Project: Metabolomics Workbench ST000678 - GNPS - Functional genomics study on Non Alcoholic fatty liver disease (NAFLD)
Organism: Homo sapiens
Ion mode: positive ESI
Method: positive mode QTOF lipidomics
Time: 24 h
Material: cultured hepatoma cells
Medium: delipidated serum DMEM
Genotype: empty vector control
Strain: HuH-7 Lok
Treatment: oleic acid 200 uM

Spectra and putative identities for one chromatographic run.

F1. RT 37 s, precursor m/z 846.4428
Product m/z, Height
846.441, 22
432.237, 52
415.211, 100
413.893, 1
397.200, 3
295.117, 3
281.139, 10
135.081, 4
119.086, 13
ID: Unknown.

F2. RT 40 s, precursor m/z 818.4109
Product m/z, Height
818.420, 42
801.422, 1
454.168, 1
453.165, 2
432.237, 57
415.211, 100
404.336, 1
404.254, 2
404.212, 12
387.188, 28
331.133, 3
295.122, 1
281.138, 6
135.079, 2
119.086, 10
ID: No annotation.

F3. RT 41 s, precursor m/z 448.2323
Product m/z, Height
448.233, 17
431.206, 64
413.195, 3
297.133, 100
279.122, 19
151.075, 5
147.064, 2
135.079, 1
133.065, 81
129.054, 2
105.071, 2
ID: Ion C24H34NO7+, likely [M+NH4]+ of C24H30O7; structure open.
Annotated peaks: 448.233 precursor; 431.206 C24H31O7+; 297.133 C15H21O6+; 279.122 C15H19O5+; 151.075 C9H11O2+; 133.065 C9H9O+

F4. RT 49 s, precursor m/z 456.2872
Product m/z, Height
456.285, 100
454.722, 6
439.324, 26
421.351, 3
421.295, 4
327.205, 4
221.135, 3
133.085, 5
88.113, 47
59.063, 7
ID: No annotation.

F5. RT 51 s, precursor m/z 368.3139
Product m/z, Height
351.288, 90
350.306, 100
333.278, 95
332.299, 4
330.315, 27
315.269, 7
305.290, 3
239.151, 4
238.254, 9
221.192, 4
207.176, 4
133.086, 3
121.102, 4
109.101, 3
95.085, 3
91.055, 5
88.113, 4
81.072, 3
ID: The ion is C22H42NO3+.
Annotated peaks: 351.288 C22H39O3+; 350.306 C22H40NO2+; 333.278 C22H37O2+; 315.269 C22H35O+; 238.254 C16H32N+; 91.055 C7H7+

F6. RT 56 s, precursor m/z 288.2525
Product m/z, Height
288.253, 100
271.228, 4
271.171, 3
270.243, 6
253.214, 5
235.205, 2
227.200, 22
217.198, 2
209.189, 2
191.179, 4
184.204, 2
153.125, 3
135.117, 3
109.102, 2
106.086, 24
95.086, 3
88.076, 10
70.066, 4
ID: The ion is C16H34NO3+. Class: Fatty Acyls.
Annotated peaks: 288.253 precursor; 271.228 C16H31O3+; 270.243 C16H32NO2+; 235.205 C16H27O+; 227.200 C14H27O2+; 209.189 C14H25O+; 191.179 C14H23+; 135.117 C10H15+; 109.102 C8H13+; 106.086 C4H12NO2+; 95.086 C7H11+; 88.076 C4H10NO+; 70.066 C4H8N+

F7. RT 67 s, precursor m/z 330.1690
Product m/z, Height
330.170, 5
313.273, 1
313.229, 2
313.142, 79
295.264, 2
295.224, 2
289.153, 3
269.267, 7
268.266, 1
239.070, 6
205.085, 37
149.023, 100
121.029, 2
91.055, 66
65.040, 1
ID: The ion is C19H24NO4+. Class: Benzene and substituted derivatives.
Annotated peaks: 330.170 precursor; 313.142 C19H21O4+; 205.085 C12H13O3+; 149.023 C8H5O3+; 91.055 C7H7+

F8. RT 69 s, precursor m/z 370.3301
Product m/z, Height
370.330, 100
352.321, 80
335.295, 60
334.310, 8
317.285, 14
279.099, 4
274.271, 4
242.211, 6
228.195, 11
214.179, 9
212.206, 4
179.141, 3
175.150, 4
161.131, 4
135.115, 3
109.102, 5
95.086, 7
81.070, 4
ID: Ion C22H44NO3+, likely [M+H]+ of C22H43NO3; structure open.
Annotated peaks: 370.330 precursor; 352.321 C22H42NO2+; 335.295 C22H39O2+; 334.310 C22H40NO+; 317.285 C22H37O+; 242.211 C14H28NO2+; 228.195 C13H26NO2+; 214.179 C12H24NO2+; 109.102 C8H13+; 95.086 C7H11+; 81.070 C6H9+

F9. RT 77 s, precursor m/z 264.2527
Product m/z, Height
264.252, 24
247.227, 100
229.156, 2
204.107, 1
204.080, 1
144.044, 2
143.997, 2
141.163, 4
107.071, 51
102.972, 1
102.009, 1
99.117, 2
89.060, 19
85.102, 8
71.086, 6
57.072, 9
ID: Ion C14H34NO3+, likely [M+NH4]+ of C14H30O3; structure open.
Possible structures for C14H30O3 [M+NH4]+ (probability): 2-(2-decoxyethoxy)ethanol, CCCCCCCCCCOCCOCCO, p=42%; 2-[2-(8-methylnonoxy)ethoxy]ethanol, CC(C)CCCCCCCOCCOCCO, p=5%; 2-[2-(3-methylnonoxy)ethoxy]ethanol, CCCCCCC(C)CCOCCOCCO, p=4%; 2-[2-(7-methylnonoxy)ethoxy]ethanol, CCC(C)CCCCCCOCCOCCO, p=3%; none of these, p=46%
Annotated peaks: 264.252 precursor; 247.227 C14H31O3+; 141.163 C10H21+; 107.071 C4H11O3+; 71.086 C5H11+

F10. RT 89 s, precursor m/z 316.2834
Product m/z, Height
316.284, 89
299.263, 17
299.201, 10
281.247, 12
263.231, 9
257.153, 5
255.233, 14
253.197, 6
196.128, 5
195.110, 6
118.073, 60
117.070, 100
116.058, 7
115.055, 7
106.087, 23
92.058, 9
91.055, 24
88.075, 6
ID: The ion is C18H38NO3+.
Annotated peaks: 316.284 precursor; 281.247 C18H33O2+; 255.233 C16H31O2+; 117.070 C9H9+; 106.087 C4H12NO2+; 91.055 C7H7+; 88.075 C4H10NO+

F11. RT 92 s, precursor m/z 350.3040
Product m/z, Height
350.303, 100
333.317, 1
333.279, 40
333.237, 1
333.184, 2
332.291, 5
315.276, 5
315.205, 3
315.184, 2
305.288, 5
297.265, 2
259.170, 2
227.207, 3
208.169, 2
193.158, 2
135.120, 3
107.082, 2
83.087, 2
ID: The ion is C22H40NO2+.
Annotated peaks: 350.303 precursor; 333.279 C22H37O2+; 208.169 C13H22NO+; 193.158 C13H21O+

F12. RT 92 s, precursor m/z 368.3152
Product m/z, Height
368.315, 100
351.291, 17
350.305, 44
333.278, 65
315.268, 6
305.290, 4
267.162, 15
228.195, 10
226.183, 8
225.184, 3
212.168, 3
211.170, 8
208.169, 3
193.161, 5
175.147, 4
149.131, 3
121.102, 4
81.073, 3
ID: Ion C22H42NO3+, likely [M+H]+ of C22H41NO3; structure open.
Annotated peaks: 368.315 precursor; 351.291 C22H39O3+; 350.305 C22H40NO2+; 333.278 C22H37O2+; 315.268 C22H35O+; 228.195 C13H26NO2+; 225.184 C14H25O2+; 211.170 C13H23O2+; 208.169 C13H22NO+; 175.147 C13H19+; 121.102 C9H13+

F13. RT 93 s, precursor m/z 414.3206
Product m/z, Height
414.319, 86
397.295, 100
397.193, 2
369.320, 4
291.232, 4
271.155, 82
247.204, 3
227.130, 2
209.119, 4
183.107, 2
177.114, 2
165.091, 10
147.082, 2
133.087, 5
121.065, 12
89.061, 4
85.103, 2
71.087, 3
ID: Ion C23H44NO5+, likely [M+NH4]+ of C23H40O5; structure open.
Possible structures for C23H40O5 [M+NH4]+ (probability): CCCCCCC(C)(C)c1ccc(OCCOCCOCCOCCO)cc1, p=30%; none of these, p=70%
Annotated peaks: 414.319 precursor; 397.295 C23H41O5+; 271.155 C14H23O5+; 165.091 C10H13O2+; 121.065 C8H9O+

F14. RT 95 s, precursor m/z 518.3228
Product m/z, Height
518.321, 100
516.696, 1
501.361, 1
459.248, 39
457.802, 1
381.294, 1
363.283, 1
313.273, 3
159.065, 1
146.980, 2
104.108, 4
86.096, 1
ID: Tentative: LPC 16:0 (C24H50NO7P, [M+Na]+). Class: lysophosphatidylcholine.
Annotated peaks: 518.321 precursor; 459.248 C21H41NaO7P+; 313.273 C19H37O3+; 86.096 C5H12N+

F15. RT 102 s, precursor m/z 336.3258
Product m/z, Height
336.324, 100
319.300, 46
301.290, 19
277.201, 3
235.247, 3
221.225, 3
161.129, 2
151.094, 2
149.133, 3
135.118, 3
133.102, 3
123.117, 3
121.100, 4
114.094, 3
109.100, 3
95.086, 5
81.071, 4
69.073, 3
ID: The ion is C22H42NO+.
Annotated peaks: 336.324 precursor; 319.300 C22H39O+; 301.290 C22H37+; 221.225 C16H29+; 149.133 C11H17+; 133.102 C10H13+; 123.117 C9H15+; 121.100 C9H13+; 95.086 C7H11+

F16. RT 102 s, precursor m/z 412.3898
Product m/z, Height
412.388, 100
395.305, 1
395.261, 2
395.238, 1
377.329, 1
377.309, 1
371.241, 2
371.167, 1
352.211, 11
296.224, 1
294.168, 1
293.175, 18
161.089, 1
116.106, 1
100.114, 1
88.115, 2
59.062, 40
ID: No confident match or formula.

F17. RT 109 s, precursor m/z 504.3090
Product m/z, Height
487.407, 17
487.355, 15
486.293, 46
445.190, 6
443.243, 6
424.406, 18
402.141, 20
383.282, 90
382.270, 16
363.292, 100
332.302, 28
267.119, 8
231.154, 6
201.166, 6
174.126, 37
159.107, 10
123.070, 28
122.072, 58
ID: Fragments are those of a lysophosphatidylethanolamine. Mass fits LPE 20:3, C25H46NO7P, as [M+H]+.
Annotated peaks: 382.270 C18H41NO5P+; 122.072 C8H10O+•

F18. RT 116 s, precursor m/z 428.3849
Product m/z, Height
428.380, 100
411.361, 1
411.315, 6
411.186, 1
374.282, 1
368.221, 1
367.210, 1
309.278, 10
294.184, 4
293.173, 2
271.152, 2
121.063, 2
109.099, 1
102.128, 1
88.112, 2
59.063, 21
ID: Not annotated.

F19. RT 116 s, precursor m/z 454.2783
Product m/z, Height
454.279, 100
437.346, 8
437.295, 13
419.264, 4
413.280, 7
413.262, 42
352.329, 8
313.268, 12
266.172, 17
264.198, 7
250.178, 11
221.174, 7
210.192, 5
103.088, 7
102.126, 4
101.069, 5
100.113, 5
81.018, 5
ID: Unassigned.

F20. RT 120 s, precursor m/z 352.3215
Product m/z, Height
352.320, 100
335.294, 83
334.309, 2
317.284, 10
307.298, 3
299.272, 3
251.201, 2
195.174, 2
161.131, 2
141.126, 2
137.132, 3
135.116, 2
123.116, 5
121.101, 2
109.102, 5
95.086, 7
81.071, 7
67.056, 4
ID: The ion is C22H42NO2+.
Annotated peaks: 352.320 precursor; 335.294 C22H39O2+; 317.284 C22H37O+; 123.116 C9H15+; 109.102 C8H13+; 95.086 C7H11+

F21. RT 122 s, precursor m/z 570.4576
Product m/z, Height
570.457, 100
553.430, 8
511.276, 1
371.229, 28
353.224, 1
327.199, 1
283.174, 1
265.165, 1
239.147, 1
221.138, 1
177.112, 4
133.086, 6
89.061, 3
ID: Ion C29H64NO9+, likely [M+NH4]+ of C29H60O9; structure open.
Possible structures for C29H60O9 [M+NH4]+ (probability): CCCCCCCCCCCC(C)OCCOCCOCCOCCOCCOCCOCCOCCO, p=23%; CCCCCCCCCCCCCOCCOCCOCCOCCOCCOCCOCCOCCO, p=6%; CCCCCCC(CCCCCC)OCCOCCOCCOCCOCCOCCOCCOCCO (in silico), p=3%; none of these, p=68%
Annotated peaks: 570.457 precursor; 553.430 C29H61O9+; 371.229 C16H35O9+; 177.112 C8H17O4+; 133.086 C6H13O3+

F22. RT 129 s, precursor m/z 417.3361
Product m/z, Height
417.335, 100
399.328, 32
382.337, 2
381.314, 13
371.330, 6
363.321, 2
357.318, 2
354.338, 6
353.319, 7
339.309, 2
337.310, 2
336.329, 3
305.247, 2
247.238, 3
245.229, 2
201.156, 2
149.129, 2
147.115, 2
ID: Ion C27H45O3+, likely [M+H]+ of C27H44O3; structure open.
Possible structures for C27H44O3 [M+H]+ (probability): Secalciferol, C=C1CCC(O)CC1=CC=C1CCCC2(C)C1CCC2C(C)CCC(O)C(C)(C)O, p=30%; Tacalcitol, C=C1C(=CC=C2CCCC3(C)C2CCC3C(C)CCC(O)C(C)C)CC(O)CC1O, p=28%; CC(C)CCCC(C(=O)O)C1=CCC2(C)C(CCC3C4CCC(O)C4(C)CCC32)C1, p=5%; none of these, p=37%
Annotated peaks: 417.335 precursor; 399.328 C27H43O2+; 381.314 C27H41O+; 371.330 C26H43O+; 353.319 C26H41+; 337.310 C22H41O2+; 305.247 C20H33O2+

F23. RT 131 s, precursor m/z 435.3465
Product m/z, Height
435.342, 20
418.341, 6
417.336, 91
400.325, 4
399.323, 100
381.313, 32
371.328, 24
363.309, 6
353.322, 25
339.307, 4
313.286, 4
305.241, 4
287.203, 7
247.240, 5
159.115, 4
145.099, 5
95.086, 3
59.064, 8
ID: The ion is C27H47O4+. Another ion of the same compound would help confirm this.
Annotated peaks: 435.342 precursor; 417.336 C27H45O3+; 399.323 C27H43O2+; 381.313 C27H41O+; 353.322 C26H41+

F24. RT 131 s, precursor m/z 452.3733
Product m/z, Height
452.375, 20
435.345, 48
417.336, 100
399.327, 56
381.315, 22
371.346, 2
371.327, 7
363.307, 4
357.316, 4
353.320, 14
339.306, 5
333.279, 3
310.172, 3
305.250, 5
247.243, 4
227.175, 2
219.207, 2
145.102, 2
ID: Tentative composition C27H50NO4+.
Annotated peaks: 452.375 precursor; 435.345 C27H47O4+; 417.336 C27H45O3+; 399.327 C27H43O2+; 381.315 C27H41O+; 357.316 C25H41O+; 353.320 C26H41+; 339.306 C25H39+; 247.243 C18H31+

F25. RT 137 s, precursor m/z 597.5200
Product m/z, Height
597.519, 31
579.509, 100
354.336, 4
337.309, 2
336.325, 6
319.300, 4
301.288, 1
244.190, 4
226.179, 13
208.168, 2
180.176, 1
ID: Tentative composition C35H69N2O5+.
Annotated peaks: 597.519 precursor; 579.509 C35H67N2O4+; 354.336 C22H44NO2+; 336.325 C22H42NO+; 226.179 C13H24NO2+

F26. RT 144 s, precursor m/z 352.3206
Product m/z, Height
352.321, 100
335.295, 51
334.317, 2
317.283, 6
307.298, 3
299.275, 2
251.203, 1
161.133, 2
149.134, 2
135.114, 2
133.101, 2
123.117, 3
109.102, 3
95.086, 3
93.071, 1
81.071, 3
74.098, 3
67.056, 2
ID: The ion is C22H42NO2+.
Annotated peaks: 352.321 precursor; 335.295 C22H39O2+; 317.283 C22H37O+; 307.298 C21H39O+; 123.117 C9H15+; 109.102 C8H13+; 95.086 C7H11+

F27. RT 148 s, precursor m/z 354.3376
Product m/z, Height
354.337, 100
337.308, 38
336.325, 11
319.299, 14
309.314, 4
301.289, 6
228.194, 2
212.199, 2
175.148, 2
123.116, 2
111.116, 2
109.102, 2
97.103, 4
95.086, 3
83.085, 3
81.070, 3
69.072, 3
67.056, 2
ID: The ion is C22H44NO2+.
Annotated peaks: 354.337 precursor; 337.308 C22H41O2+; 336.325 C22H42NO+; 319.299 C22H39O+; 309.314 C21H41O+; 301.289 C22H37+; 175.148 C13H19+; 123.116 C9H15+; 111.116 C8H15+; 109.102 C8H13+; 95.086 C7H11+; 83.085 C6H11+; 81.070 C6H9+

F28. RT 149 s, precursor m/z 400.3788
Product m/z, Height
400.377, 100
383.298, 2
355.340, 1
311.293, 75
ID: The ion is C24H50NO3+.
Annotated peaks: 400.377 precursor; 311.293 C20H39O2+

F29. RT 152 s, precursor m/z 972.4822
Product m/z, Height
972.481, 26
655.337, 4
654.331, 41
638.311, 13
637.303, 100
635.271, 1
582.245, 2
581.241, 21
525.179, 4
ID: Not annotated.
